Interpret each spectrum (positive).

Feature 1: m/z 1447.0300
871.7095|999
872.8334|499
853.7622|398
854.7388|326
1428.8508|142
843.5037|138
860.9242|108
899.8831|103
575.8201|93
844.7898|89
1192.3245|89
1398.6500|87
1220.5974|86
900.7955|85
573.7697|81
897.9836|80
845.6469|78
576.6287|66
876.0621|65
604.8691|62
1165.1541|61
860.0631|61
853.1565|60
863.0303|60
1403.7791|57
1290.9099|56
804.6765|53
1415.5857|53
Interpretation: Unknown. RT 69.2 min.

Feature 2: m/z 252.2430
140.1434|999 [C9H18N+]
153.1386|463 [C9H17N2+]
195.1854|166 [C12H23N2+]
252.2438|104 [C15H30N3+ (precursor)]
180.1745|102 [C12H22N+]
138.1277|57 [C9H16N+]
98.0965|41 [C6H12N+]
155.1543|37
96.0808|20
Interpretation: C15H30N3+; most likely C15H29N3 as [M+H]+. No structure assigned. (p = 0.98). RT 68.8 min.

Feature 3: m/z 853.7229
853.7264|999 [C53H98NaO6+ (precursor)]
571.4700|124
549.4883|118
597.4856|77 [C37H66NaO4+]
577.5192|72
599.5017|68
575.5029|66
625.5173|32 [C39H70NaO4+]
603.5347|23
265.2525|13 [C18H33O+]
109.1013|13 [C8H13+]
95.0857|12 [C7H11+]
121.1013|9 [C9H13+]
135.1169|9 [C10H15+]
97.1012|7 [C7H13+]
239.2378|7 [C16H31O+]
123.1171|6 [C9H15+]
237.2197|5
Interpretation: C53H98NaO6+; most likely C53H98O6 as [M+Na]+. No structure assigned. Likely class: Glycerolipids. (p = 0.96). RT 70.8 min.

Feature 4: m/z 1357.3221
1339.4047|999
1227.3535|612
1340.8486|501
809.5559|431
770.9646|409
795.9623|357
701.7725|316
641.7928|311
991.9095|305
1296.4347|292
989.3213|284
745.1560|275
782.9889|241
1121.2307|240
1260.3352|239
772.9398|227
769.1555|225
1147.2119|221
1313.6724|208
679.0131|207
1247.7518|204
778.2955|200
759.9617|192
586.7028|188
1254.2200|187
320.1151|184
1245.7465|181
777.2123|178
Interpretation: No annotation. RT 69.9 min.

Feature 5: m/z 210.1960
153.1385|999 [C9H17N2+]
138.1277|450 [C9H16N+]
98.0965|192 [C6H12N+]
210.1953|183 [C12H24N3+ (precursor)]
113.1073|125 [C6H13N2+]
193.1695|85 [C12H21N2+]
150.1277|57 [C10H16N+]
150.0913|54
148.1122|44
96.0809|36
168.1386|28
164.1068|24
153.1109|22
Interpretation: C12H24N3+; most likely C12H23N3 as [M+H]+. No structure assigned. (p = 0.85). RT 70.3 min.

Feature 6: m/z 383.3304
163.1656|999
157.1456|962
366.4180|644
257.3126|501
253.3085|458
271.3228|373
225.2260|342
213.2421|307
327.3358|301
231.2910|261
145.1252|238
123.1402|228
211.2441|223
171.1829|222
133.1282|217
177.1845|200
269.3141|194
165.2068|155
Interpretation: No confident match or formula. RT 68.5 min.

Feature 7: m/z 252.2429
140.1435|999 [C9H18N+]
153.1387|443 [C9H17N2+]
195.1855|155 [C12H23N2+]
96.0810|74 [C6H10N+]
180.1747|62 [C12H22N+]
98.0965|50 [C6H12N+]
138.1279|49 [C9H16N+]
100.1122|32
155.1545|22
Interpretation: C15H30N3+; most likely C15H29N3 as [M+H]+. No structure assigned. (p = 0.98). RT 70.0 min.

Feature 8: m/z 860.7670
561.4877|999 [C36H65O4+]
589.5190|803 [C38H69O4+]
575.5028|745 [C37H67O4+]
95.0857|271 [C7H11+]
135.1169|186 [C10H15+]
563.5032|186 [C36H67O4+]
121.1013|179 [C9H13+]
265.2526|170 [C18H33O+]
109.1013|161 [C8H13+]
237.2213|141 [C16H29O+]
97.1013|129 [C7H13+]
251.2368|102 [C17H31O+]
149.1326|100 [C11H17+]
123.1170|98 [C9H15+]
601.5176|83 [C39H69O4+]
603.5343|79 [C39H71O4+]
137.1325|71 [C10H17+]
111.1170|68 [C8H15+]
573.4880|59 [C37H65O4+]
219.2107|57 [C16H27+]
247.2421|46 [C18H31+]
233.2262|46 [C17H29+]
311.2583|44 [C19H35O3+]
93.0700|42 [C7H9+]
163.1481|41 [C12H19+]
339.2896|41 [C21H39O3+]
107.0856|40
547.4729|38
Interpretation: triacylglycerol; TG 51:3; C54H98O6; [M+NH4]+. RT 70.3 min.

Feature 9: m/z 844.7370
573.4877|999 [C37H65O4+]
547.4723|977 [C35H63O4+]
95.0857|343 [C7H11+]
121.1013|257 [C9H13+]
545.4561|246 [C35H61O4+]
237.2214|237 [C16H29O+]
109.1013|234 [C8H13+]
135.1169|232 [C10H15+]
311.2579|213 [C19H35O3+]
575.5034|182 [C37H67O4+]
599.5043|174 [C39H67O4+]
123.1170|156 [C9H15+]
601.5187|146 [C39H69O4+]
137.1324|134 [C10H17+]
219.2107|129 [C16H27+]
97.1013|126 [C7H13+]
149.1326|117 [C11H17+]
263.2372|114 [C18H31O+]
184.0732|108
245.2261|95 [C18H29+]
521.4560|91 [C33H61O4+]
337.2738|91 [C21H37O3+]
93.0700|83 [C7H9+]
111.0807|81 [C7H11O+]
107.0858|70 [C8H11+]
163.1482|67 [C12H19+]
339.2888|65 [C21H39O3+]
265.2526|61 [C18H33O+]
Interpretation: triacylglycerol; TG 50:4; C53H94O6; [M+NH4]+. Sum composition; the individual chains are not resolved. RT 69.4 min.

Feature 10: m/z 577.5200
577.5174|999 [C37H69O4+ (precursor)]
95.0857|278 [C7H11+]
109.1013|186 [C8H13+]
97.1013|167 [C7H13+]
265.2528|161 [C18H33O+]
135.1169|158 [C10H15+]
121.1013|151 [C9H13+]
123.1170|112 [C9H15+]
237.2213|81 [C16H29O+]
111.1170|81 [C8H15+]
266.2560|81
149.1326|79 [C11H17+]
238.2246|74
239.2374|65 [C16H31O+]
137.1324|64 [C10H17+]
247.2421|62 [C18H31+]
96.0890|47
136.1202|46
122.1047|45
107.0857|41 [C8H11+]
163.1482|36 [C12H19+]
151.1481|36 [C11H19+]
219.2110|34 [C16H27+]
93.0700|32 [C7H9+]
110.1047|30
98.1047|28
220.2140|27
248.2459|26
Interpretation: The ion is C37H69O4+. (p = 1.00). RT 69.9 min.

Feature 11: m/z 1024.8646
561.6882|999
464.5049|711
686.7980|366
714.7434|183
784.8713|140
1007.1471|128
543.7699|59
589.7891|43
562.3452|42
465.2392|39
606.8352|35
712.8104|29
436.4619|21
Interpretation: Unknown. RT 69.5 min.

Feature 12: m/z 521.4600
521.4569|999 [C33H61O4+ (precursor)]
95.0857|173 [C7H11+]
109.1013|125 [C8H13+]
237.2214|94 [C16H29O+]
211.2057|84 [C14H27O+]
123.1170|79 [C9H15+]
97.1013|78 [C7H13+]
135.1170|64 [C10H15+]
121.1013|62 [C9H13+]
137.1325|49 [C10H17+]
111.1170|48 [C8H15+]
219.2108|39 [C16H27+]
183.1745|37 [C12H23O+]
149.1326|32 [C11H17+]
265.2526|27 [C18H33O+]
107.0858|16 [C8H11+]
93.0701|15 [C7H9+]
151.1479|13 [C11H19+]
163.1483|13 [C12H19+]
193.1949|13 [C14H25+]
165.1638|9 [C12H21+]
111.0807|9 [C7H11O+]
247.2419|8 [C18H31+]
125.1326|8 [C9H17+]
139.1120|8 [C9H15O+]
285.2427|7 [C17H33O3+]
99.0808|7 [C6H11O+]
153.1273|6
Interpretation: C33H61O4+; most likely C33H62O5 as [M+H-H2O]+. No structure assigned. Likely class: Glycerolipids. (p = 0.95). RT 69.8 min.

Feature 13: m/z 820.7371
549.4871|999 [C35H65O4+]
521.4563|543 [C33H61O4+]
547.4719|485 [C35H63O4+]
575.5030|469 [C37H67O4+]
95.0856|235 [C7H11+]
523.4724|216 [C33H63O4+]
109.1013|194 [C8H13+]
237.2211|155 [C16H29O+]
121.1011|143 [C9H13+]
123.1168|125 [C9H15+]
135.1167|111 [C10H15+]
577.5196|111 [C37H69O4+]
265.2520|99 [C18H33O+]
97.1013|98 [C7H13+]
219.2109|87 [C16H27+]
137.1322|81 [C10H17+]
211.2057|73 [C14H27O+]
239.2367|59 [C16H31O+]
313.2735|58 [C19H37O3+]
339.2904|51 [C21H39O3+]
311.2588|49 [C19H35O3+]
149.1328|49 [C11H17+]
285.2418|47 [C17H33O3+]
603.5372|47 [C39H71O4+]
111.1168|46 [C8H15+]
111.0808|36
107.0856|34
495.4411|30
Interpretation: Lipid: TG 48:2 (C51H94O6, [M+NH4]+). Sum composition; the individual chains are not resolved. RT 70.0 min.

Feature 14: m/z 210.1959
153.1384|999 [C9H17N2+]
138.1276|460 [C9H16N+]
210.1960|231 [C12H24N3+ (precursor)]
98.0964|188 [C6H12N+]
113.1073|119 [C6H13N2+]
193.1696|98 [C12H21N2+]
148.1121|45
150.0913|44
150.1277|42 [C10H16N+]
96.0808|38
164.1070|30
168.1380|27
149.1200|25
192.1378|25
178.1229|21
Interpretation: C12H24N3+; most likely C12H23N3 as [M+H]+. No structure assigned. (p = 0.85). RT 68.2 min.

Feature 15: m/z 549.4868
549.4869|999 [C35H65O4+ (precursor)]
95.0857|788 [C7H11+]
109.1013|478 [C8H13+]
121.1013|379 [C9H13+]
97.1013|356 [C7H13+]
135.1169|337 [C10H15+]
123.1169|286 [C9H15+]
137.1325|181 [C10H17+]
111.1170|174 [C8H15+]
149.1324|168 [C11H17+]
237.2211|146 [C16H29O+]
93.0701|123 [C7H9+]
107.0856|108 [C8H11+]
219.2109|105 [C16H27+]
211.2059|94 [C14H27O+]
265.2527|93 [C18H33O+]
239.2372|83 [C16H31O+]
111.0806|68 [C7H11O+]
151.1481|64 [C11H19+]
163.1481|57 [C12H19+]
139.1118|46 [C9H15O+]
247.2418|44 [C18H31+]
313.2742|43 [C19H37O3+]
125.1325|37 [C9H17+]
136.1204|36
96.0889|35
165.1642|34 [C12H21+]
125.0961|30
Interpretation: C35H65O4+; most likely C35H66O5 as [M+H-H2O]+. No structure assigned. Likely class: Glycerolipids. (p = 0.92). RT 70.0 min.

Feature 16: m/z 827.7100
827.7100|999 [C51H96NaO6+ (precursor)]
549.4873|115
571.4697|112 [C35H64NaO4+]
577.5183|86
523.4716|85
545.4536|82
599.5009|80 [C37H68NaO4+]
551.5042|28
95.0856|20 [C7H11+]
573.4839|20
109.1012|18 [C8H13+]
239.2372|11 [C16H31O+]
123.1168|11 [C9H15+]
97.1014|9 [C7H13+]
211.2055|8 [C14H27O+]
265.2528|8 [C18H33O+]
184.0728|8
137.1325|7 [C10H17+]
Interpretation: C51H96NaO6+; most likely C51H96O6 as [M+Na]+. No structure assigned. Likely class: Glycerolipids. (p = 0.98). RT 70.7 min.

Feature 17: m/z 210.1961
153.1385|999 [C9H17N2+]
138.1277|391 [C9H16N+]
98.0965|239 [C6H12N+]
113.1074|126 [C6H13N2+]
210.1950|99 [C12H24N3+ (precursor)]
193.1692|87 [C12H21N2+]
96.0809|71 [C6H10N+]
150.1281|51 [C10H16N+]
168.1379|44
150.0910|40
148.1120|38
164.1068|34
149.1198|26
192.1383|21
Interpretation: C12H24N3+; most likely C12H23N3 as [M+H]+. No structure assigned. (p = 0.85). RT 69.3 min.

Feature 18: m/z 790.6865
519.4402|999 [C33H59O4+]
547.4718|648 [C35H63O4+]
184.0732|358
121.1011|194 [C9H13+]
237.2210|185 [C16H29O+]
95.0856|168 [C7H11+]
109.1012|166 [C8H13+]
135.1167|136 [C10H15+]
605.5491|127 [C39H73O4+]
491.4083|110 [C31H55O4+]
123.1169|99 [C9H15+]
209.1897|96 [C14H25O+]
97.1012|89 [C7H13+]
493.4255|69 [C31H57O4+]
149.1322|66 [C11H17+]
554.6132|64
311.2579|64 [C19H35O3+]
521.4550|57 [C33H61O4+]
219.2105|55 [C16H27+]
107.0856|55 [C8H11+]
191.1792|55 [C14H23+]
137.1324|54 [C10H17+]
573.4869|50 [C37H65O4+]
111.1169|45 [C8H15+]
185.0766|38
575.5004|38
93.0701|35
163.1480|29
Interpretation: triacylglycerol; TG 46:3; C49H88O6; [M+NH4]+. RT 68.0 min.

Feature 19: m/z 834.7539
535.4720|999 [C34H63O4+]
563.5035|848 [C36H67O4+]
575.5031|519 [C37H67O4+]
95.0857|317 [C7H11+]
109.1013|212 [C8H13+]
549.4880|199 [C35H65O4+]
589.5190|195 [C38H69O4+]
547.4716|168 [C35H63O4+]
265.2527|152 [C18H33O+]
237.2212|143 [C16H29O+]
97.1013|132 [C7H13+]
121.1012|131 [C9H13+]
135.1168|123 [C10H15+]
123.1169|116 [C9H15+]
603.5345|102 [C39H71O4+]
561.4890|83 [C36H65O4+]
137.1325|80 [C10H17+]
111.1170|69 [C8H15+]
537.4883|63 [C34H65O4+]
149.1326|58 [C11H17+]
591.5320|51 [C38H71O4+]
219.2111|50 [C16H27+]
247.2419|44 [C18H31+]
151.1481|44 [C11H19+]
311.2579|34
251.2360|32
299.2581|31
163.1482|30
Interpretation: Level 3: TG 49:2 | C52H96O6 | [M+NH4]+. RT 70.2 min.

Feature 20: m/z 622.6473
267.2683|999 [C18H35O+]
323.3310|878 [C22H43O+]
604.6392|762 [C41H82NO+]
622.6459|715 [C41H84NO2+ (precursor)]
300.3263|98 [C19H42NO+]
594.6539|71 [C40H84NO+]
310.3106|55 [C20H40NO+]
356.3880|52 [C23H50NO+]
366.3730|47 [C24H48NO+]
295.2997|43 [C20H39O+]
298.3105|40
282.3157|38
95.0856|33
354.3725|33
576.6462|30
109.1014|30
97.1014|29
296.3311|27
352.3936|27
123.1168|23
300.2901|20
Interpretation: Ion formula probably C41H84NO2+. (p = 0.86). RT 68.3 min.

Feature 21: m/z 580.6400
580.6395|999 [C39H82NO+ (precursor)]
300.3265|109 [C19H42NO+]
296.3315|49 [C20H42N+]
562.6307|30 [C39H80N+]
324.3630|23 [C22H46N+]
282.3160|15 [C19H40N+]
268.3004|12 [C18H38N+]
352.3940|12 [C24H50N+]
328.3571|9 [C21H46NO+]
272.2960|6 [C17H38NO+]
Interpretation: C39H82NO+; most likely C39H81NO as [M+H]+. No structure assigned. Likely class: Organonitrogen compounds. (p = 0.74). RT 68.1 min.

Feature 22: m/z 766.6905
521.4564|999 [C33H61O4+]
495.4409|767 [C31H59O4+]
493.4247|554 [C31H57O4+]
549.4870|414 [C35H65O4+]
467.4099|304 [C29H55O4+]
95.0857|247 [C7H11+]
523.4721|224 [C33H63O4+]
109.1013|207 [C8H13+]
211.2054|154 [C14H27O+]
123.1169|125 [C9H15+]
577.5198|124 [C37H69O4+]
285.2425|116 [C17H33O3+]
237.2213|108 [C16H29O+]
121.1012|96 [C9H13+]
135.1169|92 [C10H15+]
97.1013|89 [C7H13+]
239.2371|79 [C16H31O+]
183.1743|64 [C12H23O+]
137.1323|63 [C10H17+]
219.2106|55 [C16H27+]
111.1170|55 [C8H15+]
149.1323|37
265.2520|35
313.2742|35
209.1897|28
257.2117|27
191.1789|27
155.1427|25
Interpretation: Lipid: TG 44:1 (C47H88O6, [M+NH4]+). Only the total of carbons and double bonds is known. RT 69.0 min.

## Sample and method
Organism: Homo sapiens
Acquired on: LTQ Orbitrap Velos
Material: primary human airway epithelial cells
Treatment: icMERS-CoV infection
Method: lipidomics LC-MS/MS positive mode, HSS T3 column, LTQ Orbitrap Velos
Time: 36 h
Dataset: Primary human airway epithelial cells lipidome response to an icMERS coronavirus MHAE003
